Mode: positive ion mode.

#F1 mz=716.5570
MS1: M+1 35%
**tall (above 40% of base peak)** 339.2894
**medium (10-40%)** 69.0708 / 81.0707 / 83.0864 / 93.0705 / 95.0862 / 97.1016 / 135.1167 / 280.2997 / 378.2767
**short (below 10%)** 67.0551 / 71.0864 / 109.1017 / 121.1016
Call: The ion is C40H79NO7P+. Class: Glycerophospholipids. Confidence 1.00. It comes off at 3.0 min. Energy setting: 30.

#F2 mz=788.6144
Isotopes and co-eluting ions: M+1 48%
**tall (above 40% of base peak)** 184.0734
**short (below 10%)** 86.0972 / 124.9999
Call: phosphatidylcholine; PC 36:1; C44H86NO8P; [M+H]+. It comes off at 3.0 min. Energy setting: 30.

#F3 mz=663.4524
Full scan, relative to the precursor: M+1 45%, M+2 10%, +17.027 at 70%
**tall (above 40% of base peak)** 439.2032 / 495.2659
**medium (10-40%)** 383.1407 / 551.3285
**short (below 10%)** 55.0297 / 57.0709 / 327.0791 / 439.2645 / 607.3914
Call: Tris(2,4-di-tert-butylphenyl)phosphate, C42H63O4P, [M+H]+, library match (level 2). SMILES CC(C)(C)c1ccc(OP(=O)(Oc2ccc(C(C)(C)C)cc2C(C)(C)C)Oc2ccc(C(C)(C)C)cc2C(C)(C)C)c(C(C)(C)C)c1. Compound class: Organic acids and derivatives / Organic phosphoric acids and derivatives. It comes off at 3.0 min. Energy setting: 30.

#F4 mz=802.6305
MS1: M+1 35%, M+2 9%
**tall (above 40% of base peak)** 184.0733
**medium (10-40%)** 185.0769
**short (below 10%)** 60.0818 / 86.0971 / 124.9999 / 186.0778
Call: [M+H]+ of PC 37:1, C45H88NO8P (rule-based lipid annotation). It comes off at 3.0 min. Energy setting: 30.

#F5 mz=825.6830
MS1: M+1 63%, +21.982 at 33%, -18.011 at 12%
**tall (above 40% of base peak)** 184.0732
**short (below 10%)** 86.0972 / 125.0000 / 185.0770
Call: The ion is C48H94N2O6P+. Confidence 0.99. It comes off at 3.0 min. Energy setting: 30.

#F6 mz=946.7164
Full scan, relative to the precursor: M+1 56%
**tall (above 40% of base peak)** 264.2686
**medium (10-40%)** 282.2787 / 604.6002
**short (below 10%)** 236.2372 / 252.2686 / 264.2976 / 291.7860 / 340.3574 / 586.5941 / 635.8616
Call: Ion C52H100NO13+, likely [M+H]+ of C52H99NO13; structure open. Class: Sphingolipids. Confidence 0.98. It comes off at 3.0 min. Energy setting: 30.

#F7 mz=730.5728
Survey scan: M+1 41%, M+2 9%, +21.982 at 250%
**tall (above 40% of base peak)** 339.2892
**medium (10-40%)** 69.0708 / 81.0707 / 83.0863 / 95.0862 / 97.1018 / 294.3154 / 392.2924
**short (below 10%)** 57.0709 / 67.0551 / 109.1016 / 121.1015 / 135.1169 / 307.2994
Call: The ion is C41H81NO7P+. Confidence 1.00. It comes off at 3.0 min. Energy setting: 30.

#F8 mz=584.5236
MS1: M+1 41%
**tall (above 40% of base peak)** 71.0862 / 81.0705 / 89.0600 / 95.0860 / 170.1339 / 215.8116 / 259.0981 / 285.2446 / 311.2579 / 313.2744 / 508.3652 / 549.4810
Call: Ion C35H70NO5+, likely [M+NH4]+ of C35H66O5; structure open. Confidence 1.00. It comes off at 3.0 min. Energy setting: 30.

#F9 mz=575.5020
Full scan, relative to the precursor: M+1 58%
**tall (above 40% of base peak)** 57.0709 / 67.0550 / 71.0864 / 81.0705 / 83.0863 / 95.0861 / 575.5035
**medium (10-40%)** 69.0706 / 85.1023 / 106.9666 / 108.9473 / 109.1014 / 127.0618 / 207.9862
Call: The ion is C37H67O4+. Confidence 0.99. It comes off at 3.1 min. Energy setting: 30.

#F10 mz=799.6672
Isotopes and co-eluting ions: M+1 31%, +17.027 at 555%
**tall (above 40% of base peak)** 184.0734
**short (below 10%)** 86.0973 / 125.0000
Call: SM 41:2;O2, C46H91N2O6P, [M+H]+; sphingomyelin by its class-specific fragments. Sum composition; the individual chains are not resolved. It comes off at 3.1 min. Energy setting: 30.

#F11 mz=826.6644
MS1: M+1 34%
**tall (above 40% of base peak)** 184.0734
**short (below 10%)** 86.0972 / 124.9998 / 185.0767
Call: Level 3: PC O-40:3 | C48H92NO7P | [M+H]+. It comes off at 3.1 min. Energy setting: 30.

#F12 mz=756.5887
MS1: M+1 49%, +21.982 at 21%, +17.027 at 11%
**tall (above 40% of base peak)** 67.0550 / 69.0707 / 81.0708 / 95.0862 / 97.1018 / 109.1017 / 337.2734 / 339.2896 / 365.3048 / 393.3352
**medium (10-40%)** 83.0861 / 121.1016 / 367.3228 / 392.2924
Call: The ion is C43H83NO7P+. Class: Glycerophospholipids. Confidence 0.90. It comes off at 3.1 min. Energy setting: 30.

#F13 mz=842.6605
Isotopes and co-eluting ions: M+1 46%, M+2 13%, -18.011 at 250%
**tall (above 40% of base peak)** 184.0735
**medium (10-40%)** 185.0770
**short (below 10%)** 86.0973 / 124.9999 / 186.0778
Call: Level 3: PC 40:2 | C48H92NO8P | [M+H]+. It comes off at 3.1 min. Energy setting: 30.

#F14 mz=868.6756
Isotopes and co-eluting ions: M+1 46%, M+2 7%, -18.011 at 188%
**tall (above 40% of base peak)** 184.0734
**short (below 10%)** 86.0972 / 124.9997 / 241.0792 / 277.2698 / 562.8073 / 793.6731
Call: phosphatidylcholine; PC 42:3; C50H94NO8P; [M+H]+. Only the total of carbons and double bonds is known. It comes off at 3.1 min. Energy setting: 30.

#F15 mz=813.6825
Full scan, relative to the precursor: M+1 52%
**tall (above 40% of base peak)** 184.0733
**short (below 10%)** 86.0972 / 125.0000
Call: [M+H]+ of SM 42:2;O2, C47H93N2O6P. Confidence 0.98. It comes off at 3.1 min. Energy setting: 30.

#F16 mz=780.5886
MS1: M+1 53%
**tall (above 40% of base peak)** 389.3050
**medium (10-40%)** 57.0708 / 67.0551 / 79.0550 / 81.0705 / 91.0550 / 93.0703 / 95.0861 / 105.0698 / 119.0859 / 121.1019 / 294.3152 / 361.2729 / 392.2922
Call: The ion is C45H83NO7P+. Class: Glycerophospholipids. Confidence 1.00. It comes off at 3.1 min. Energy setting: 30.

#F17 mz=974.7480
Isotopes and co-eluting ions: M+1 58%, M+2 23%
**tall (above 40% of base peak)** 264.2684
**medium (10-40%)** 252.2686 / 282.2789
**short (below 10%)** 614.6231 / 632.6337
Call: Ion C54H104NO13+, likely [M+H]+ of C54H103NO13; structure open. Class: Sphingolipids. Confidence 1.00. It comes off at 3.1 min. Energy setting: 30.

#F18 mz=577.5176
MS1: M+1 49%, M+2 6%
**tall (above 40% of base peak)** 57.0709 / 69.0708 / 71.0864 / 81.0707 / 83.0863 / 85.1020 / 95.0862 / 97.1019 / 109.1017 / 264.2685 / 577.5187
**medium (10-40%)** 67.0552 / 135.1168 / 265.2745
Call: The ion is C37H69O4+. Class: Glycerolipids. Confidence 1.00. It comes off at 3.1 min. Energy setting: 30.

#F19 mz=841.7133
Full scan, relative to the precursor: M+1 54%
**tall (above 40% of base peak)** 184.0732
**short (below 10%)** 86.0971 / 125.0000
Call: Level 3: SM 44:2;O2 | C49H97N2O6P | [M+H]+. Sum composition; the individual chains are not resolved. It comes off at 3.1 min. Energy setting: 30.

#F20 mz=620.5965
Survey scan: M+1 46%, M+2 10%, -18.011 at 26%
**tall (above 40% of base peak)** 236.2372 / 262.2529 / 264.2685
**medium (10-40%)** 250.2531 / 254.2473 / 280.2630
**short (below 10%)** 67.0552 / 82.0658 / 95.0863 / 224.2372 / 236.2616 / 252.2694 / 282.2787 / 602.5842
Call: Fragments are those of a ceramide. Mass fits Cer 40:2;O2, C40H77NO3, as [M+H]+. Sum composition; the individual chains are not resolved. It comes off at 3.1 min. Energy setting: 30.

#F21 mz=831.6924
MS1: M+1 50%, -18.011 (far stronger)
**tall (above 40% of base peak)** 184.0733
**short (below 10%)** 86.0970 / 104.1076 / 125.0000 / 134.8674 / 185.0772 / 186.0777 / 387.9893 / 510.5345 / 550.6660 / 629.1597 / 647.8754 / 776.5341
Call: The ion is C47H96N2O7P+. This ion alone may not settle the call. Confidence 0.98. It comes off at 3.1 min. Energy setting: 30.

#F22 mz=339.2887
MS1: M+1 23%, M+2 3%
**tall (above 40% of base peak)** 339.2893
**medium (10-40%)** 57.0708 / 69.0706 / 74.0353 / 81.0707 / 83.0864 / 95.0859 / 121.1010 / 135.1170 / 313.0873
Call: The ion is C21H39O3+. May be an in-source fragment. Confidence 1.00. It comes off at 3.1 min. Energy setting: 30.

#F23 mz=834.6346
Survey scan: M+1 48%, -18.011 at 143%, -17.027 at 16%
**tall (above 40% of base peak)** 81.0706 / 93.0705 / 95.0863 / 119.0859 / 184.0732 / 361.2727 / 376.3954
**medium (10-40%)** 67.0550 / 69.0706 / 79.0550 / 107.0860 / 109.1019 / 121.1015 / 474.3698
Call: The ion is C49H89NO7P+. Class: Glycerophospholipids. Confidence 0.93. It comes off at 3.2 min. Energy setting: 30.

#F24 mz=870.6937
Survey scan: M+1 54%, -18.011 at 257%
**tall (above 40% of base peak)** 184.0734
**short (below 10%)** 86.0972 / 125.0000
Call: [M+H]+ of PC 42:2, C50H96NO8P (rule-based lipid annotation). Sum composition; the individual chains are not resolved. It comes off at 3.2 min. Energy setting: 30.

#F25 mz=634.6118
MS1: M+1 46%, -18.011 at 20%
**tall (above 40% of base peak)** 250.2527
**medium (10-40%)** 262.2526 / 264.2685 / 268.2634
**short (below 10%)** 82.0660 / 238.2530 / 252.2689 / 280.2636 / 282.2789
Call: Ion C41H80NO3+, likely [M+H]+ of C41H79NO3; structure open. Class: Sphingolipids. Confidence 0.96. It comes off at 3.2 min. Energy setting: 30.

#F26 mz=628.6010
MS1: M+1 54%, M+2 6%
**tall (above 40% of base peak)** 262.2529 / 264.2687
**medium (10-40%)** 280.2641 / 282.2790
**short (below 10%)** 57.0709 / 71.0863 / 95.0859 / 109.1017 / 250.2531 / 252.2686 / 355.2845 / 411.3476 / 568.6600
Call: [M+H-H2O]+ of Cer 42:3;O2, C42H79NO3 (rule-based lipid annotation). It comes off at 3.2 min. Energy setting: 30.

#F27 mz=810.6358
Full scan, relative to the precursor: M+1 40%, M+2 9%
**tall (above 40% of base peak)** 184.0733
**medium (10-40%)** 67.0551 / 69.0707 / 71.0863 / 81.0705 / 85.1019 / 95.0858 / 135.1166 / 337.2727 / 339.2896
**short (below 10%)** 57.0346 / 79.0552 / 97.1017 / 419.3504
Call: The ion is C47H89NO7P+. Class: Glycerophospholipids. Confidence 0.94. It comes off at 3.2 min. Energy setting: 30.

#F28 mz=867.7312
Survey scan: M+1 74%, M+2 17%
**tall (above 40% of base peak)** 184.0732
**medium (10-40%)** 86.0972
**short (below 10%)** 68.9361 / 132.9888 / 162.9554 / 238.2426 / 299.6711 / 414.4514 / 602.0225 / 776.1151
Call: sphingomyelin; SM 46:3;O2; C51H99N2O6P; [M+H]+. It comes off at 3.2 min. Energy setting: 30.

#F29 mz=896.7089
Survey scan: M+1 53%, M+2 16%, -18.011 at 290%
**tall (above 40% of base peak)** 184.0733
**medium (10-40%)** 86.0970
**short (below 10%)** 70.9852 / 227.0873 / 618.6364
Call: phosphatidylcholine; PC 44:3; C52H98NO8P; [M+H]+. Only the total of carbons and double bonds is known. It comes off at 3.2 min. Energy setting: 30.

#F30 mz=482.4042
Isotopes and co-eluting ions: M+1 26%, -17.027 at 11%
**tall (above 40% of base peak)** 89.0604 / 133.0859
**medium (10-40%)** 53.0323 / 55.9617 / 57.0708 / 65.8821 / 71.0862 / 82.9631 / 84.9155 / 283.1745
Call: Ion C25H56NO7+, likely [M+NH4]+ of C25H52O7; structure open. Class: Organooxygen compounds. Confidence 0.95. It comes off at 3.2 min. Energy setting: 30.
Structure candidates for C25H52O7 [M+NH4]+, most likely first: CCCCCCCCCCCCCOCCOCCOCCOCCOCCOCCO, p=0.30; something else, p=0.70

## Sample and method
Organism or sample type: Homo sapiens
MS platform: Thermo Q Exactive Orbitrap
Run details: material: whole blood; extract: methanol; method: reversed-phase C18, positive mode; clinical group: maple syrup urine disease; disease state: MSUD; sample source: Whole blood
Study: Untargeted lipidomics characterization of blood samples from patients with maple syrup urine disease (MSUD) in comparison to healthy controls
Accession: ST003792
